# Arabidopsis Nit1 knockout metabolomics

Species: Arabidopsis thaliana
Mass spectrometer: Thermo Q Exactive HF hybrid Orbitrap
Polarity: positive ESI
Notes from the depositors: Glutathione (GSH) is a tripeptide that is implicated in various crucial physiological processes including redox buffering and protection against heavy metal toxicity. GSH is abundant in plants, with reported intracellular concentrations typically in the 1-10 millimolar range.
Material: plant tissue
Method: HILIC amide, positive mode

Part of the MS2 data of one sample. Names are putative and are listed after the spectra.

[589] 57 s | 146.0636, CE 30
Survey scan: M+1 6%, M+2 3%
# HIGH
146.0634 [C6H12NOS+ precursor], 101.0420 [C5H9S+], 98.0602 [C5H8NO+], 87.0266 [C4H7S+], 82.0653 [C5H8N+], 61.0110 [C2H5S+], 55.0546 [C4H7+]
# MID
122.9702, 121.9671, 81.0339 [C5H5O+], 75.0265 [C3H7S+], 71.0452, 68.9690
[605] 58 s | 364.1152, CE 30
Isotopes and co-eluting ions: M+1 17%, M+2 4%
# HIGH
364.1148 [C17H22N3O2S2+ precursor], 333.0959 [C16H19N3OS2+•], 332.0897 [C16H18N3OS2+], 318.0729 [C15H16N3OS2+], 285.0931 [C15H15N3OS+•], 284.0857 [C15H14N3OS+], 162.0405 [C6H12NS2+], 153.0483 [C7H9N2S+], 114.0378 [C5H8NS+]
# MID
316.1104, 286.1017 [C15H16N3OS+], 155.0636 [C7H11N2S+], 154.0556 [C7H10N2S+•], 89.0596
[611] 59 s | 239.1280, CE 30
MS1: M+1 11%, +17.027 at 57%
# HIGH
239.1273 [C13H19O4+ precursor], 221.1170 [C13H17O3+], 163.0755 [C10H11O2+], 147.0443, 105.0338 [C7H5O+], 59.0495 [C3H7O+]
# MID
193.1225 [C12H17O2+], 179.1070 [C11H15O2+], 179.0708 [C10H11O3+], 123.0805 [C8H11O+], 121.1015 [C9H13+], 119.0495 [C8H7O+], 95.0495 [C6H7O+], 89.0597 [C4H9O2+]
[614] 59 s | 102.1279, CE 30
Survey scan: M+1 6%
# HIGH
102.1279 [C6H16N+ precursor]
# MID
74.0965 [C4H12N+], 58.0655 [C3H8N+]
# LOW
72.0809 [C4H10N+], 60.0810, 56.0499
[620] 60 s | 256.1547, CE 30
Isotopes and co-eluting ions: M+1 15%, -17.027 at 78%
# HIGH
239.1280 [C13H19O4+], 221.1181 [C13H17O3+], 95.0856 [C7H11+], 69.0701 [C5H9+]
# MID
256.1543 [C13H22NO4+ precursor], 203.1806, 203.1067 [C13H15O2+], 193.1222 [C12H17O2+], 133.1008 [C10H13+], 111.1168 [C8H15+], 109.1014 [C8H13+], 97.1014 [C7H13+], 83.0856 [C6H11+], 81.0699 [C6H9+]
[621] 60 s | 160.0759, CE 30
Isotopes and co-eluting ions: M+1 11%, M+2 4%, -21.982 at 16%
# HIGH
160.0759, 145.0524 [C9H7NO+•]
# MID
146.0601 [C9H8NO+], 142.9962, 132.0809 [C9H10N+], 130.0649 [C9H8N+], 128.0497 [C9H6N+], 117.0574 [C8H7N+•], 105.0449, 96.0809, 95.0493 [C6H7O+], 53.0390 [C4H5+]
# LOW
148.0756, 129.0574
[624] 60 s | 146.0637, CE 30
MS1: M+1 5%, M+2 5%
# HIGH
146.0629 [C6H12NOS+ precursor], 101.0419 [C5H9S+], 98.0600 [C5H8NO+], 82.0652 [C5H8N+], 61.0109 [C2H5S+], 55.0546 [C4H7+]
# MID
129.0365 [C6H9OS+], 121.9660, 87.0263 [C4H7S+], 81.0338 [C5H5O+], 70.0653 [C4H8N+], 65.0056 [CH5OS+]
[629] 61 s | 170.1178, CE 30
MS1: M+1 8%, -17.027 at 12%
# HIGH
170.1175 [C9H16NO2+ precursor], 142.1227 [C8H16NO+], 135.0806 [C9H11O+], 125.0962 [C8H13O+], 124.1122 [C8H14N+], 107.0857 [C8H11+], 97.1013 [C7H13+], 83.0856 [C6H11+], 55.0546 [C4H7+]
# MID
153.0911 [C9H13O2+], 93.0700 [C7H9+], 81.0700 [C6H9+], 79.0544 [C6H7+], 67.0544 [C5H7+]
[630] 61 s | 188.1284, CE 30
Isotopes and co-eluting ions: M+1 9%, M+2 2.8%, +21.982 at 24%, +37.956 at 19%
# HIGH
170.1177 [C9H16NO2+]
# MID
153.0910 [C9H13O2+], 152.1077 [C9H14NO+], 142.1231 [C8H16NO+], 135.0804 [C9H11O+], 125.0963 [C8H13O+], 124.1123 [C8H14N+], 107.0858 [C8H11+], 97.1014 [C7H13+], 83.0857 [C6H11+], 79.0542 [C6H7+]
# LOW
93.0699 [C7H9+], 81.0697 [C6H9+], 55.0547 [C4H7+]
[649] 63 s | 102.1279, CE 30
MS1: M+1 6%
# HIGH
102.1279 [C6H16N+ precursor]
# MID
74.0965 [C4H12N+], 58.0655 [C3H8N+]
# LOW
74.0601, 72.0810 [C4H10N+], 56.0499
[665] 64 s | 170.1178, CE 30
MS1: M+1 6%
# HIGH
170.1178 [C9H16NO2+ precursor], 142.1229 [C8H16NO+], 135.0806 [C9H11O+], 125.0962 [C8H13O+], 124.1122 [C8H14N+], 107.0856 [C8H11+], 97.1013 [C7H13+], 83.0856 [C6H11+], 55.0546 [C4H7+]
# MID
153.0910 [C9H13O2+], 93.0700 [C7H9+], 86.0600 [C4H8NO+], 79.0543 [C6H7+], 67.0544 [C5H7+]
[690] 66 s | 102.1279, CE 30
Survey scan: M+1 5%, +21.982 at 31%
# HIGH
102.1278 [C6H16N+ precursor]
# MID
74.0965 [C4H12N+], 58.0655 [C3H8N+]
# LOW
72.0808 [C4H10N+], 56.0498
[710] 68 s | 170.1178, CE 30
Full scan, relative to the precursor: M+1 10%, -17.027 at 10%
# HIGH
170.1178 [C9H16NO2+ precursor], 142.1228 [C8H16NO+], 135.0805 [C9H11O+], 125.0963 [C8H13O+], 124.1122 [C8H14N+], 107.0857 [C8H11+], 97.1013 [C7H13+], 83.0857 [C6H11+]
# MID
153.0911 [C9H13O2+], 109.1014 [C8H13+], 93.0699 [C7H9+], 79.0543 [C6H7+], 67.0544 [C5H7+], 55.0546 [C4H7+]
[714] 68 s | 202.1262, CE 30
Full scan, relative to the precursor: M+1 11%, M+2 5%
# HIGH
202.1263 [C10H20NOS+ precursor], 138.1278 [C9H16N+ (*CCCCCCCCC#N)]
# MID
121.1012 [C9H13+], 96.0808 [C6H10N+ (*CCCCCC#N)], 93.0700 [C7H9+], 82.0653 [C5H8N+ (*CCCCC#N)], 79.0544 [C6H7+], 65.0058
# LOW
95.0853 [C7H11+], 81.0698 [C6H9+], 72.0808, 67.0544, 58.0655, 55.0545
[724] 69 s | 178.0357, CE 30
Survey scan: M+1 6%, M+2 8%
# HIGH
114.0373 [C5H8NS+ (*CCCCN=C=S)]
# MID
119.0527 [C5H11OS+ (*CCCCS(C)=O)], 71.9904 [C2H2NS+], 55.0546 [C4H7+]
# LOW
178.0351 [C6H12NOS2+ precursor], 116.0704
[725] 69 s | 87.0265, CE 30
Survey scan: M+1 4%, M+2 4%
# HIGH
87.0265 [C4H7S+ precursor], 85.0108, 72.0029, 58.9953 [C2H3S+], 53.0389 [C4H5+]
# MID
70.9952 [C3H3S+], 59.9669
# LOW
61.0109
[726] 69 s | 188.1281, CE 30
# HIGH
124.1122 [C8H14N+], 107.0856 [C8H11+], 79.0543 [C6H7+]
# MID
170.1177 [C9H16NO2+], 97.1012 [C7H13+], 83.0856 [C6H11+], 82.0652 [C5H8N+], 81.0700 [C6H9+], 67.0545 [C5H7+], 65.0058, 58.0655 [C3H8N+]
# LOW
142.1227, 125.0965 [C8H13O+], 95.0857
[729] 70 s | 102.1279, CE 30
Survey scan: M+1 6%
# HIGH
102.1279 [C6H16N+ precursor]
# MID
74.0965 [C4H12N+], 58.0655 [C3H8N+]
# LOW
72.0809 [C4H10N+], 56.0499
[740] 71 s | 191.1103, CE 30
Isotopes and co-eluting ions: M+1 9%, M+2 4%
# HIGH
191.1102 [C9H19O2S+ precursor], 109.1014 [C8H13+], 67.0545 [C5H7+]
# MID
83.0856 [C6H11+], 81.0701 [C6H9+], 65.0058 [CH5OS+], 59.0495 [C3H7O+]
# LOW
85.0649 [C5H9O+], 71.0491, 57.0702, 57.0339 [C3H5O+], 55.0546 [C4H7+]
[749] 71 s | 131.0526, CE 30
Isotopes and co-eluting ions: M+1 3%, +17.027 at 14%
# HIGH
103.0578 [C5H11S+], 87.0262 [C4H7S+], 61.0109 [C2H5S+]
# MID
131.0524 [C6H11OS+ precursor]
# LOW
104.9481, 58.0734

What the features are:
589 (146.0636): The ion is C6H12NOS+.
605 (364.1152): Ion C17H22N3O2S2+, likely [M+H]+ of C17H21N3O2S2; structure open. (p = 0.93)
611 (239.1280): Tentative composition C13H19O4+.
614 (102.1279): Ion C6H16N+, likely [M+H]+ of C6H15N; structure open. Likely class: Organonitrogen compounds.
Structure candidates for C6H15N [M+H]+, most likely first: Triethylamine, CCN(CC)CC 0.45; something else 0.55
620 (256.1547): The ion is C13H22NO4+.
621 (160.0759): The ion is C10H10NO+.
624 (146.0637): The ion is C6H12NOS+. Likely class: Sulfoxides. (p = 1.00)
629 (170.1178): The ion is C9H16NO2+.
630 (188.1284): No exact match. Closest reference: Azelaic acid, O=C(O)CCCCCCCC(=O)O ([M+H]+ 189.1121), shifted by -0.9840 (+HN -O). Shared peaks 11, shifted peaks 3. Ion C9H18NO3+, neutral C9H17NO3. Likely change: O replaced by NH (such as acid to amide). Treat the relationship as a lead only.
649 (102.1279): Ion C6H16N+, likely [M+H]+ of C6H15N; structure open. Likely class: Organonitrogen compounds. (p = 0.92).
Structure candidates for C6H15N [M+H]+, most likely first: Triethylamine, CCN(CC)CC 0.45; something else 0.55
665 (170.1178): The ion is C9H16NO2+. (p = 1.00)
690 (102.1279): Ion C6H16N+, likely [M+H]+ of C6H15N; structure open.
Structure candidates for C6H15N [M+H]+, most likely first: Triethylamine, CCN(CC)CC 0.45; something else 0.55
710 (170.1178): The ion is C9H16NO2+.
714 (202.1262): Putatively 9-methanesulfinylnonanenitrile (C10H19NOS, [M+H]+): CS(=O)CCCCCCCCC#N
724 (178.0357): [M+H]+, C6H11NOS2, CS(=O)CCCCN=C=S, sulforaphane [level 2]
725 (87.0265): The ion is C4H7S+. Possibly formed in the source. (p = 0.99)
726 (188.1281): Ion C9H18NO3+, likely [M+H]+ of C9H17NO3; structure open. (p = 0.95)
729 (102.1279): Ion C6H16N+, likely [M+H]+ of C6H15N; structure open. Likely class: Organonitrogen compounds. (p = 0.92).
Structure candidates for C6H15N [M+H]+, most likely first: Triethylamine, CCN(CC)CC 0.45; something else 0.55
740 (191.1103): The ion is C9H19O2S+.
749 (131.0526): The ion is C6H11OS+. (p = 1.00).
Structure candidates, most likely first: 5-methylsulfanylpentanoic acid, CSCCCCC(=O)O as [M+H-H2O]+ 0.32; 5-methylsulfanylpent-2-enal, CSCCC=CC=O as [M+H]+ 0.03; something else 0.65
